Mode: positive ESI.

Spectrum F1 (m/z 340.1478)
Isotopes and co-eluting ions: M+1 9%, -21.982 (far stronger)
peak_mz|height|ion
70.0653|10|
84.0799|13|
85.0302|9|
86.0968|13|
110.0712|12|
112.0370|46|C3H7NNaO2+
133.0604|9|
156.0271|65|C4H7NNaO4+
166.0116|129|C5H5NNaO4+
210.0383|19|
227.0639|602|C7H12N2NaO5+
227.1035|12|
251.1003|109|C10H16N2NaO4+
261.1342|11|
269.1103|128|C10H18N2NaO5+
274.2496|9|
323.1161|11|
340.1476|999|C13H23N3NaO6+ (precursor)
Which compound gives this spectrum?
C13H23N3NaO6+; most likely C13H23N3O6 as [M+Na]+. No structure assigned. Elutes at 4.0 min. CE 32.
Ranked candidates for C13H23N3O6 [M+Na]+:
  Ile-Asp-Ala, CCC(C)C(N)C(=O)NC(CC(=O)O)C(=O)NC(C)C(=O)O, p=0.19
  something else, p=0.81

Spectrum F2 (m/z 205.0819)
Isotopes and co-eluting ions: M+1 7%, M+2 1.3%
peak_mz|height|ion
70.0289|441|C3H4NO+
74.0237|299|C2H4NO2+
88.0392|100|C3H6NO2+
90.0550|846|C3H8NO2+
113.0710|59|C5H9N2O+
114.0546|25|
116.0345|33|
127.9569|10|
141.0668|41|C6H9N2O2+
142.0493|41|C6H8NO3+
145.9660|30|
149.0236|21|
159.0765|999|C6H11N2O3+
159.9459|17|
172.9864|29|
175.0007|16|
177.9563|28|
187.0020|24|
187.0710|82|C7H11N2O4+
190.9963|155|
191.9724|36|
192.9635|12|
205.0819|380|C7H13N2O5+ (precursor)
Identity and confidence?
Ion formula C7H13N2O5+; adduct and structure open. Elutes at 4.0 min. CE 32.

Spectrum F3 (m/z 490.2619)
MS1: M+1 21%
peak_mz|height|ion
60.0448|17|
84.0808|223|C5H10N+
101.0708|17|
101.1074|14|
129.0666|26|
129.1023|999|C6H13N2O+
130.0499|29|
147.0764|44|C5H11N2O3+
169.0967|16|
171.1124|36|
180.1124|27|
186.1238|219|C8H16N3O2+
198.1228|15|
199.0710|19|
216.0936|14|
216.1387|17|
217.0821|22|
222.1243|14|
234.1079|65|C8H16N3O5+
239.1509|13|
257.1608|149|C11H21N4O3+
308.1714|38|
326.1827|33|
344.1932|172|C14H26N5O5+
362.2023|66|
419.2274|17|
472.2534|30|
490.2622|476|C19H36N7O8+ (precursor)
Annotation?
C19H36N7O8+; most likely C19H35N7O8 as [M+H]+. No structure assigned. Class: Polypeptides. Elutes at 4.0 min. CE 32.

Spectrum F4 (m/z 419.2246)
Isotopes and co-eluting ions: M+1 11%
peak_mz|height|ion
60.0446|84|C2H6NO+
84.0443|17|
84.0808|230|C5H10N+
105.0661|36|
129.1023|999|C6H13N2O+
130.0500|95|C5H8NO3+
139.0866|35|
141.1022|60|C7H13N2O+
147.0765|170|C5H11N2O3+
151.0865|46|C8H11N2O+
168.1132|50|C8H14N3O+
169.0969|86|C8H13N2O2+
170.0447|50|C7H8NO4+
171.1123|36|
186.1238|523|C8H16N3O2+
199.0715|69|C8H11N2O4+
216.0971|57|
217.0819|131|C8H13N2O5+
225.1348|37|
228.1337|23|
234.1084|534|C8H16N3O5+
244.1311|25|
255.1448|98|
273.1566|130|C11H21N4O4+
362.2027|25|
384.1870|33|
401.2145|61|C16H29N6O6+
419.2246|746|C16H31N6O7+ (precursor)
Annotation?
C16H31N6O7+; most likely C16H30N6O7 as [M+H]+. No structure assigned. Class: Polypeptides. Elutes at 4.0 min. CE 32.
Ranked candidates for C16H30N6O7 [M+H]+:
  NCCCCC(NC(=O)CN)C(=O)NC(CO)C(=O)NC(CCC(N)=O)C(=O)O (in silico), p=0.18
  something else, p=0.82

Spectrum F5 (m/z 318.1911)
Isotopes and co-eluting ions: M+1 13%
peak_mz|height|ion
57.0341|16|C3H5O+
60.0812|70|C3H10N+
69.0701|90|C5H9+
71.0492|33|C4H7O+
79.0542|12|C6H7+
84.0806|14|C5H10N+
85.0286|214|C4H5O2+
86.0969|66|C5H12N+
93.0698|28|C7H9+
97.0650|98|C6H9O+
110.0723|13|
111.0802|31|C7H11O+
115.0754|241|C6H11O2+
116.8756|8|
139.0751|52|C8H11O2+
144.1015|41|C7H14NO2+
145.0499|43|C6H9O4+
145.0714|9|
157.0862|83|C8H13O3+
159.0769|22|
179.1649|8|
205.0826|82|
218.0002|11|
229.1186|14|
241.1071|158|C12H17O5+
259.1181|35|C12H19O6+
318.1913|999|C15H28NO6+ (precursor)
Which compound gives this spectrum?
[M+H]+ of CAR 8:1;O2, C15H27NO6 (rule-based lipid annotation). Elutes at 4.1 min. CE 32.

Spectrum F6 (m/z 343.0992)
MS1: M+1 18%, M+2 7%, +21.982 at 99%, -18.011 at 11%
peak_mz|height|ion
72.0446|12|
84.0451|20|
84.0809|28|
86.0965|23|
110.0726|14|
123.9885|88|
125.0712|13|
129.1018|18|
141.9992|554|C2H8NO2S2+
165.9995|33|
184.0095|96|C4H10NO3S2+
184.0980|14|
196.0103|45|C5H10NO3S2+
212.9999|16|
213.0361|999|C5H13N2O3S2+
223.0210|35|
284.1119|15|
325.0897|204|C11H21N2O5S2+
Identity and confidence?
C11H23N2O6S2+; most likely C11H22N2O6S2 as [M+H]+. No structure assigned. Elutes at 4.1 min. CE 32.
Ranked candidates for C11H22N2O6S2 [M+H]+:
  CC(C)(CO)C(O)C(=O)NCCC(=O)NCCS(=O)(O)=S (in silico), p=0.22
  something else, p=0.78

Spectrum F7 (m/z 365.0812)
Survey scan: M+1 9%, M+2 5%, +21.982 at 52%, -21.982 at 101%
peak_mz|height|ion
70.0650|32|C4H8N+
84.0808|30|C5H10N+
86.0961|26|C5H12N+
88.0379|18|
94.0264|19|
98.0600|27|C5H8NO+
110.0718|43|
115.0869|19|
129.1027|41|C6H13N2O+
137.0679|30|C5H10N2NaO+
139.0839|36|C5H12N2NaO+
161.1901|19|
163.9818|160|C2H7NNaO2S2+
184.0959|19|
205.9907|36|
224.0889|155|C9H15NNaO4+
235.0184|563|C5H12N2NaO3S2+
347.0695|142|C11H20N2NaO5S2+
365.0807|999|C11H22N2NaO6S2+ (precursor)
Annotation?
C11H22N2NaO6S2+; most likely C11H22N2O6S2 as [M+Na]+. No structure assigned. Class: Carboxylic acids and derivatives. Another ion of the same compound would help confirm this. Elutes at 4.1 min. CE 32.

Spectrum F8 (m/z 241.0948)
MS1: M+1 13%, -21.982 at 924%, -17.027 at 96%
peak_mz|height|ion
70.0653|30|
84.0807|20|
85.0281|13|
92.0471|404|C4H7NNa+
113.9532|14|
129.1022|18|
132.9034|12|
172.0023|34|
172.0368|999|C8H7NNaO2+
183.9123|211|
192.9810|15|
195.1506|17|
196.9199|23|
201.9223|57|
203.9388|15|
209.0124|28|
210.9876|25|
211.0272|43|
213.9241|19|
225.0448|18|
227.0195|105|
227.9392|73|
229.0022|156|
229.9195|24|
241.0961|221|C12H14N2NaO2+ (precursor)
Annotation?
Ion formula C12H14N2NaO2+; adduct and structure open. Another ion of the same compound would help confirm this. Elutes at 4.1 min. CE 32.

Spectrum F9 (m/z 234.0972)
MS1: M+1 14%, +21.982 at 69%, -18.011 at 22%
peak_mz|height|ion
55.0182|71|C3H3O+
70.0651|86|C4H8N+
81.0455|31|
85.0282|32|
90.0801|29|
90.9479|34|
98.0235|34|
128.0705|28|
144.0667|43|
145.0502|117|C6H9O4+
170.0808|223|C8H12NO3+
185.9060|46|
198.0761|999|C9H12NO4+
198.1134|20|
199.9219|33|
201.9558|41|
206.0450|129|
211.1647|71|
216.0879|273|
Best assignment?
C9H16NO6+; most likely C9H15NO6 as [M+H]+. No structure assigned. Class: Carboxylic acids and derivatives. Elutes at 4.1 min. CE 32.
Ranked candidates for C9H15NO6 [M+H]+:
  CC(C)(C(=O)O)C(O)C(=O)NCCC(=O)O, p=0.50
  something else, p=0.50

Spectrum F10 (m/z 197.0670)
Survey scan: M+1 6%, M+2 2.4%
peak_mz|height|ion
57.0449|11|C2H5N2+
69.0334|6|
72.9371|5|
104.9636|8|
105.9352|17|
106.9348|8|
112.0507|23|C4H6N3O+
115.0212|8|
132.9588|14|
133.0318|8|
140.0459|20|C5H6N3O2+
142.0610|28|C5H8N3O2+
149.9606|11|
150.9644|25|
169.0721|253|C6H9N4O2+
182.0431|6|
197.0670|999|C7H9N4O3+ (precursor)
Which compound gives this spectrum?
C7H8N4O3, [M+H]+: 1,3-dimethyluric acid or an isomer (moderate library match). Cn1c(=O)c2nc(O)[nH]c2n(C)c1=O. Elutes at 4.1 min. CE 32.

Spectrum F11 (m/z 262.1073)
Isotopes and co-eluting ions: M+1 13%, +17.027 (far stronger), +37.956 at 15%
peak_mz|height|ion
68.0495|13|
70.0652|999|C4H8N+
84.0809|13|
88.0393|12|
91.0542|10|
107.0493|72|C7H7O+
114.0550|504|C5H8NO2+
116.0706|17|
119.0492|74|C8H7O+
120.0654|15|
121.0648|89|C8H9O+
130.0495|17|
131.9953|11|
136.0755|13|
137.0596|42|C8H9O2+
147.0441|567|C9H7O2+
147.0688|14|
160.0752|31|
185.0542|20|
216.1197|132|
220.0974|29|
234.0616|16|
234.1126|221|C13H16NO3+
244.0923|14|
248.8991|15|
262.1070|404|C14H16NO4+ (precursor)
Annotation?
Ion formula C14H16NO4+; adduct and structure open. Class: Carboxylic acids and derivatives. Elutes at 4.2 min. CE 32.

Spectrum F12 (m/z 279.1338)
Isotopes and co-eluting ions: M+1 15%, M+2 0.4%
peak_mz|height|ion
70.0654|112|C4H8N+ pyrrolinium (proline/pyrrolidine immonium)
91.0546|40|C7H7+ benzyl/tropylium
114.0551|38|C5H8NO2+
116.0708|952|C5H10NO2+
119.0492|70|C8H7O+
121.0647|18|C8H9O+
136.0759|999|C8H10NO+ tyrosine immonium
147.0448|36|C9H7O2+
262.1075|48|C14H16NO4+
279.1342|272|C14H19N2O4+ (precursor)
Which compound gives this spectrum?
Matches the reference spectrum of tyrosyl-proline. Formula C14H18N2O4, ion [M+H]+, structure Oc1ccc(CC(N)C(=O)N2CCCC2C(=O)O)cc1. Class: Organic acids and derivatives > Carboxylic acids and derivatives. Elutes at 4.2 min. CE 32.

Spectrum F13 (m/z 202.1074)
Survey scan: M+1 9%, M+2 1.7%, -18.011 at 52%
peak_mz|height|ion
57.0702|28|C4H9+
69.0701|33|C5H9+
70.0288|19|C3H4NO+
72.0443|46|C3H6NO+
73.0285|61|C3H5O2+
85.0651|33|C5H9O+
86.0966|31|C5H12N+
87.0805|25|C5H11O+
90.0551|18|C3H8NO2+
95.0494|49|C6H7O+
98.0238|168|C4H4NO2+
100.0394|59|C4H6NO2+
103.0753|22|C5H11O2+
113.0603|34|C6H9O2+
116.0345|171|C4H6NO3+
124.0760|155|C7H10NO+
130.0872|13|C6H12NO2+
131.0700|10|
132.1018|16|C6H14NO2+
142.0864|215|C7H12NO2+
156.1031|28|
160.0970|80|C7H14NO3+
166.0861|33|C9H12NO2+
174.1128|41|C8H16NO3+
184.0972|302|C9H14NO3+
184.1353|13|
189.0004|14|
202.1077|999|C9H16NO4+ (precursor)
Annotation?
Ion formula C9H16NO4+; adduct and structure open. Elutes at 4.2 min. CE 32.

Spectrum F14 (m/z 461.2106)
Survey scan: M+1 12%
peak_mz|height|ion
84.0439|17|
84.0806|18|
86.0968|12|
110.0712|34|
112.0375|24|
129.1036|18|
130.0747|11|
153.0524|21|
224.0867|16|
242.0999|999|C9H17NNaO5+
242.1424|24|
461.2173|17|
Which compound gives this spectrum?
Ion formula C18H34N2NaO10+; adduct and structure open. Elutes at 4.2 min. CE 32.

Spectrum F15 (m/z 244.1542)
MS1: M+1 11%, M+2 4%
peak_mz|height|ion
60.0814|76|C3H10N+
70.0650|46|C4H8N+
72.0809|45|C4H10N+
85.0285|999|C4H5O2+
112.0370|59|
155.0565|48|
164.0724|44|
181.9154|37|
185.0817|224|C9H13O4+
185.9096|82|
203.9228|43|
226.0930|94|
229.9318|88|
230.0031|50|
244.1563|773|C12H22NO4+ (precursor)
Best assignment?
[M+H]+ of CAR 5:1, C12H21NO4 (rule-based lipid annotation). Elutes at 4.2 min. CE 32.

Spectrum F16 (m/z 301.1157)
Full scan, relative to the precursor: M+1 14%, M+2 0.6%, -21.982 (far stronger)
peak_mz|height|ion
86.0962|11|
138.0529|156|C5H9NNaO2+
139.9704|6|
204.0632|517|C9H11NNaO3+
283.0509|18|
301.1163|999|C14H18N2NaO4+ (precursor)
Annotation?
C14H18N2NaO4+; most likely C14H18N2O4 as [M+Na]+. No structure assigned. Class: Carboxylic acids and derivatives. Elutes at 4.2 min. CE 32.
Ranked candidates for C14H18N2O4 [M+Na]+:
  tyrosyl-proline, NC(Cc1ccc(O)cc1)C(=O)N1CCCC1C(=O)O, p=0.11
  prolyltyrosine, O=C(O)C(Cc1ccc(O)cc1)NC(=O)C1CCCN1, p=0.08
  something else, p=0.81

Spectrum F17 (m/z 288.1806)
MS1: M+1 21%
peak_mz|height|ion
60.0813|58|C3H10N+
70.0654|71|C4H8N+
81.0701|147|C6H9+
85.0283|338|C4H5O2+
99.0806|149|C6H11O+
109.0649|66|C7H9O+
116.0706|41|C5H10NO2+
127.0755|348|C7H11O2+
145.0872|38|
156.0508|33|
157.0510|40|
175.1183|46|
229.1081|86|C11H17O5+
243.0799|115|
288.1819|999|C14H26NO5+ (precursor)
Annotation?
Lipid: CAR 7:1;O (C14H25NO5, [M+H]+). Elutes at 4.2 min. CE 32.

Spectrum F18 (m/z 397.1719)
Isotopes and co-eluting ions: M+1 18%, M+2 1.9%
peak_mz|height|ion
69.0448|10|
99.0553|22|
117.0656|25|
120.0809|999|C8H10N+
127.0507|29|
145.0608|24|
189.1037|11|
207.1133|30|
235.1080|45|C12H15N2O3+
246.1218|15|
253.1182|135|C12H17N2O4+
274.1184|116|C14H16N3O3+
292.1301|13|
379.1626|40|C17H23N4O6+
What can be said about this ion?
C17H25N4O7+; most likely C17H24N4O7 as [M+H]+. No structure assigned. Class: Polypeptides. Elutes at 4.3 min. CE 32.
Ranked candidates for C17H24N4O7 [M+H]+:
  NCC(=O)NC(CO)C(=O)NC(Cc1ccccc1)C(=O)NC(CO)C(=O)O (in silico), p=0.22
  something else, p=0.78

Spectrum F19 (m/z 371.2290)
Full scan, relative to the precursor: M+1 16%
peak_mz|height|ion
60.0453|7|
69.0698|12|
70.0648|30|C4H8N+
84.0446|61|C4H6NO+
84.0808|220|C5H10N+
86.0965|166|C5H12N+
101.1079|13|C5H13N2+
110.0720|39|
129.0671|102|
129.1020|201|C6H13N2O+
130.0642|14|
130.0863|303|C6H12NO2+
147.1129|305|C6H15N2O2+
169.1336|13|
197.1288|246|C10H17N2O2+
197.1648|6|
225.1232|9|C11H17N2O3+
260.1991|14|
270.1827|12|
354.2039|10|
371.2290|999|C17H31N4O5+ (precursor)
What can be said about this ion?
Level 3: related to the [M+H]+ ion of PyroGlu-Pro-Lys, NCCCCC(NC(=O)C1CCCN1C(=O)C1CCC(=O)N1)C(=O)O, with +CH4 (+16.0313 Da). (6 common, 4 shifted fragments) Likely C17H30N4O5, observed as [M+H]+. The link is tentative. Elutes at 4.3 min. CE 32.

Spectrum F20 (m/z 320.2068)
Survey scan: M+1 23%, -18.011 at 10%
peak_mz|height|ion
60.0809|61|C3H10N+
72.0807|32|C4H10N+
80.0467|11|
80.0554|8|
81.0700|135|C6H9+
84.0440|22|C4H6NO+
84.0807|31|C5H10N+
85.0285|392|C4H5O2+
86.0965|9|
95.0855|16|C7H11+
99.0804|155|C6H11O+
103.0388|10|
110.0720|10|
123.0802|23|C8H11O+
129.1022|61|
130.0652|10|
141.0914|23|C8H13O2+
144.1018|29|C7H14NO2+
145.0497|155|C6H9O4+
146.0599|12|
159.1000|8|
174.0682|10|
188.0707|45|
205.0960|14|
225.1109|16|
240.1356|15|
243.1247|37|
320.2065|999|C15H30NO6+ (precursor)
Identity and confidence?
Fragments are those of a acylcarnitine. Mass fits CAR 8:0;O2, C15H29NO6, as [M+H]+. Elutes at 4.3 min. CE 32.

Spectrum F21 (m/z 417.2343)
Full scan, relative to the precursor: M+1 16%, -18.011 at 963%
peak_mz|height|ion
70.0293|23|
70.0652|704|C4H8N+
84.0449|54|C4H6NO+
84.0806|47|C5H10N+
86.0964|210|C5H12N+
110.0718|155|C5H8N3+
120.0652|49|C4H10NO3+
129.1026|32|
156.0767|37|
171.0790|29|
183.1123|55|C9H15N2O2+
183.1492|999|C10H19N2O+
189.0877|70|C7H13N2O4+
201.1245|70|C9H17N2O3+
207.0975|92|C7H15N2O5+
211.1440|490|C11H19N2O2+
211.1850|38|
230.0001|26|
284.1613|30|
298.1768|108|C14H24N3O4+
381.2179|35|
399.2247|32|
417.2374|271|C18H33N4O7+ (precursor)
Best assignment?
C18H33N4O7+; most likely C18H32N4O7 as [M+H]+. No structure assigned. Class: Polypeptides. Elutes at 4.3 min. CE 32.
Ranked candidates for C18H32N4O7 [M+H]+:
  CC(C)CC(NC(=O)C1CCCN1)C(=O)NC(CO)C(=O)NC(C(=O)O)C(C)O (in silico), p=0.12
  CCC(C)C(NC(=O)C1CCCN1)C(=O)NC(CO)C(=O)NC(C(=O)O)C(C)O (in silico), p=0.06
  something else, p=0.82

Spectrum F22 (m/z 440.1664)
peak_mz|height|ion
70.0653|65|C4H8N+
72.0805|39|
84.0444|237|C4H6NO+
84.0809|52|C5H10N+
86.0962|83|C5H12N+
102.0545|81|C4H8NO2+
110.0717|153|C5H8N3+
119.0483|62|C8H7O+
123.0446|114|C7H7O2+
129.1030|64|C6H13N2O+
130.0499|205|C5H8NO3+
136.0757|609|C8H10NO+
141.0668|37|
147.0443|100|C9H7O2+
156.0775|42|C6H10N3O2+
159.0762|42|C6H11N2O3+
165.0546|726|C9H9O3+
168.0663|53|C8H10NO3+
182.0811|999|C9H12NO3+
182.1180|40|C10H16NO2+
201.1241|61|C9H17N2O3+
202.0865|215|C12H12NO2+
241.0811|65|C10H13N2O5+
242.0628|35|
248.0903|151|
294.0974|132|C14H16NO6+
311.1229|562|C14H19N2O6+
440.1662|117|C19H26N3O9+ (precursor)
Which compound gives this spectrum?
C19H26N3O9+; most likely C19H25N3O9 as [M+H]+. No structure assigned. Elutes at 4.3 min. CE 32.
Ranked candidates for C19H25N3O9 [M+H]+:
  NC(CCC(=O)NC(CCC(=O)NC(Cc1ccc(O)cc1)C(=O)O)C(=O)O)C(=O)O (in silico), p=0.15
  NC(CCC(=O)NC(CCC(=O)O)C(=O)NC(Cc1ccc(O)cc1)C(=O)O)C(=O)O (in silico), p=0.03
  something else, p=0.82

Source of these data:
Organism or sample type: Homo sapiens
Acquired on: Thermo Q Exactive HF-X Orbitrap
Clinical group: normal semen quality
Birth outcome: Live birth
Material: seminal plasma
This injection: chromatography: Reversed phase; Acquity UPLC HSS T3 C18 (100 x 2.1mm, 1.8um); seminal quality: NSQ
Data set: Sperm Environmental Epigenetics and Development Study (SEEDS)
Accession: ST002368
